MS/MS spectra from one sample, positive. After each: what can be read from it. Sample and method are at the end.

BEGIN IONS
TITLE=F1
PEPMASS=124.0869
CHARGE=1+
54.035 60 C3H4N+ (C3H6N2 lost)
56.050 42 C3H6N+ (C3H4N2 lost)
68.050 27 C4H6N+ (C2H4N2 lost)
81.045 356 C4H5N2+ (C2H5N lost)
82.053 148
82.066 31 C5H8N+ (CH2N2 lost)
83.061 294 C4H7N2+ (C2H3N lost)
85.076 20 C4H9N2+ (C2HN lost)
95.061 18 C5H7N2+ (CH3N lost)
97.076 25 C5H9N2+ (HCN lost)
107.061 63 C6H7N2+ (NH3 lost)
108.081 19
109.076 16
124.087 999 C6H10N3+ precursor
END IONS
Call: Ion formula C6H10N3+; adduct and structure open. Confidence 1.00. Retention 8.1 min.

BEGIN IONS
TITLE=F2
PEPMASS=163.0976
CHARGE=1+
54.035 355 C3H4N+
80.037 107 C4H4N2+•
81.045 407 C4H5N2+ (C4H6N2 lost)
82.053 408
95.061 136 C5H7N2+ (C3H4N2 lost)
97.076 189 C5H9N2+ (C3H2N2 lost)
121.063 67
121.076 73 C7H9N2+ (CH2N2 lost)
122.071 999 C6H8N3+ (C2H3N lost)
123.079 398 C6H9N3+•
124.087 81 C6H10N3+ (C2HN lost)
136.087 458 C7H10N3+ (HCN lost)
140.082 99
163.098 838 C8H11N4+ precursor
END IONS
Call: Ion formula C8H11N4+; adduct and structure open. Confidence 1.00. Retention 8.1 min.

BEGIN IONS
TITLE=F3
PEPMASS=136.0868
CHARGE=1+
55.042 127
56.050 93 C3H6N+ (C4H4N2 lost)
68.050 132 C4H6N+ (C3H4N2 lost)
69.045 67 C3H5N2+ (C4H5N lost)
93.045 98 C5H5N2+ (C2H5N lost)
95.061 488 C5H7N2+ (C2H3N lost)
96.056 215 C4H6N3+ (C3H4 lost)
96.069 339
97.076 101 C5H9N2+ (C2HN lost)
109.076 444 C6H9N2+ (HCN lost)
110.071 97 C5H8N3+ (C2H2 lost)
111.055 209
134.071 75
136.087 999 C7H10N3+ precursor
END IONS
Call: Ion formula C7H10N3+; adduct and structure open. Confidence 0.94. Retention 8.1 min.

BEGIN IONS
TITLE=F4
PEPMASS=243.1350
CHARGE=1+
97.077 95 C5H9N2+
120.056 141 C6H6N3+
134.071 95 C7H8N3+
161.082 810 C8H9N4+ (C4H6N2 lost)
162.066 98
163.097 140 C8H11N4+ (C4H4N2 lost)
175.098 107 C9H11N4+ (C3H4N2 lost)
178.959 150
179.092 290
202.108 999 C10H12N5+ (C2H3N lost)
203.113 97
220.119 637
221.123 101
243.135 377 C12H15N6+ precursor
END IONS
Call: Ion formula C12H15N6+; adduct and structure open. This ion alone may not settle the call. Confidence 0.97. Retention 8.1 min.

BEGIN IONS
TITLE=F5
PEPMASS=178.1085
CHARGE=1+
81.045 131 C4H5N2+ (C4H7N3 lost)
95.061 312 C5H7N2+ (C3H5N3 lost)
96.056 137 C4H6N3+ (C4H6N2 lost)
97.076 163 C5H9N2+ (C3H3N3 lost)
110.071 245 C5H8N3+ (C3H4N2 lost)
112.087 117 C5H10N3+ (C3H2N2 lost)
120.056 110 C6H6N3+ (C2H6N2 lost)
122.071 136 C6H8N3+ (C2H4N2 lost)
136.087 442 C7H10N3+ (CH2N2 lost)
137.082 999 C6H9N4+ (C2H3N lost)
138.102 237 C7H12N3+ (CN2 lost)
161.082 279 C8H9N4+ (NH3 lost)
162.102 169
178.109 378 C8H12N5+ precursor
END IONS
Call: Ion formula C8H12N5+; adduct and structure open. Confidence 1.00. Retention 8.1 min.

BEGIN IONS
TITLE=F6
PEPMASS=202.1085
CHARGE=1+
79.030 112 C4H3N2+
93.045 130 C5H5N2+
114.956 179
120.056 223 C6H6N3+ (C4H6N2 lost)
122.071 106 C6H8N3+ (C4H4N2 lost)
134.071 115 C7H8N3+ (C3H4N2 lost)
136.087 104 C7H10N3+ (C3H2N2 lost)
161.082 999 C8H9N4+ (C2H3N lost)
162.085 76
163.098 96 C8H11N4+ (C2HN lost)
175.098 78 C9H11N4+ (HCN lost)
178.959 117
179.093 148
202.109 414 C10H12N5+ precursor
END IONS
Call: Ion formula C10H12N5+; adduct and structure open. Confidence 0.99. Retention 8.2 min.

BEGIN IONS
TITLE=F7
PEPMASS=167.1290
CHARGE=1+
59.061 88 C2H7N2+
70.066 56 C4H8N+ (C4H7N3 lost)
84.081 59 C5H10N+ (C3H5N3 lost)
85.076 57 C4H9N2+ (C4H6N2 lost)
109.076 125 C6H9N2+ (C2H6N2 lost)
111.092 110 C6H11N2+ (C2H4N2 lost)
122.071 59 C6H8N3+ (C2H7N lost)
124.087 125 C6H10N3+ (C2H5N lost)
125.082 999 C5H9N4+ (C3H6 lost)
126.085 86
126.103 74 C6H12N3+ (C2H3N lost)
149.071 74
150.102 132 C8H12N3+ (NH3 lost)
167.129 147 C8H15N4+ precursor
END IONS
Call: Likely formula C8H14N4 ([M+H]+, ion C8H15N4+). Confidence 0.86. Retention 8.2 min.

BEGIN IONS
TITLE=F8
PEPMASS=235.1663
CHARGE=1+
107.061 187 C6H7N2+
112.087 60 C5H10N3+
124.087 999 C6H10N3+
125.071 121
125.090 50
148.087 315 C8H10N3+ (C3H9N3 lost)
150.066 52
152.082 92
165.113 219 C8H13N4+ (C3H6N2 lost)
166.097 143 C6H10N6+•
172.977 52
190.988 56
207.124 127
235.167 45 C11H19N6+ precursor
END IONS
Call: Ion formula C11H19N6+; adduct and structure open. This ion alone may not settle the call. Confidence 0.96. Retention 8.2 min.

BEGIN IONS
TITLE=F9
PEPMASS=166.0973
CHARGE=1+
59.061 52 C2H7N2+
83.061 81 C4H7N2+ (C4H5NO lost)
84.045 37
107.061 39
109.076 40 C6H9N2+ (C2H3NO lost)
123.092 40 C7H11N2+ (HNCO lost)
124.087 999 C6H10N3+ (C2H2O lost)
125.071 564 C6H9N2O+ (C2H3N lost)
125.082 159
125.972 46
126.074 39
148.087 56 C8H10N3+ (H2O lost)
149.071 146 C8H9N2O+ (NH3 lost)
166.097 416 C8H12N3O+ precursor
END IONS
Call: Ion formula C8H12N3O+; adduct and structure open. Confidence 0.99. Retention 8.2 min.

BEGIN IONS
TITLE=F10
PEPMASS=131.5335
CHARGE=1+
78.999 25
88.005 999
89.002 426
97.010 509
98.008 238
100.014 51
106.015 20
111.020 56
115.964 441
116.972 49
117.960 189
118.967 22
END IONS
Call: Unknown. Retention 8.2 min.

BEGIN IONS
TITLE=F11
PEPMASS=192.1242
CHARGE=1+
58.066 256 C3H8N+
60.056 153
109.076 189 C6H9N2+ (C3H5N3 lost)
110.072 258 C5H8N3+ (C4H6N2 lost)
125.082 349 C5H9N4+ (C4H5N lost)
126.066 232
133.065 206
133.076 149 C8H9N2+ (CH5N3 lost)
135.044 476
149.082 945 C7H9N4+ (C2H5N lost)
150.102 175 C8H12N3+ (CH2N2 lost)
151.098 330 C7H11N4+ (C2H3N lost)
176.082 207
192.124 999 C9H14N5+ precursor
END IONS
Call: Ion formula C9H14N5+; adduct and structure open. Confidence 0.93. Retention 8.3 min.

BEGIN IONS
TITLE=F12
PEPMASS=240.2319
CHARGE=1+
55.055 149 C4H7+
57.071 109 C4H9+
60.045 301 C2H6NO+
69.070 456 C5H9+
71.086 67 C5H11+
83.086 307 C6H11+
85.102 101 C6H13+
97.102 265 C7H13+
111.117 255 C8H15+
125.132 79 C9H17+
159.969 87
198.221 499 C13H28N+ (C2H2O lost)
199.225 77
240.232 999 C15H30NO+ precursor
END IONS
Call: Ion formula C15H30NO+; adduct and structure open. Confidence 1.00. Retention 8.3 min.

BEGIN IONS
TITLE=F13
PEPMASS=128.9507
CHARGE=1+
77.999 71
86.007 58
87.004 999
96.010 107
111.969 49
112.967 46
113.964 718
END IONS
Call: Unassigned. Retention 8.4 min.

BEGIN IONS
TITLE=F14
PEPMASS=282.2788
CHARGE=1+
57.071 226 C4H9+
60.045 182 C2H6NO+
69.070 435 C5H9+
71.086 140 C5H11+
83.086 290 C6H11+
90.977 189
97.102 332 C7H13+
208.883 118
213.889 172
231.899 150
236.878 126
240.269 429 C16H34N+ (C2H2O lost)
241.883 188
282.279 999 C18H36NO+ precursor
END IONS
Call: Ion formula C18H36NO+; adduct and structure open. Confidence 1.00. Retention 8.5 min.
Structure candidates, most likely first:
CCCCCCC=CCCCCCCCCNC(C)=O as [M+H]+ (in silico) (0.09)
N-[(2S,3R)-3-hydroxyhexadecan-2-yl]acetamide, CCCCCCCCCCCCCC(O)C(C)NC(C)=O as [M+H-H2O]+ (0.03)
none of these (0.88)

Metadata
Organism: Homo sapiens
MS platform: Q Exactive
Material: blood plasma
Title: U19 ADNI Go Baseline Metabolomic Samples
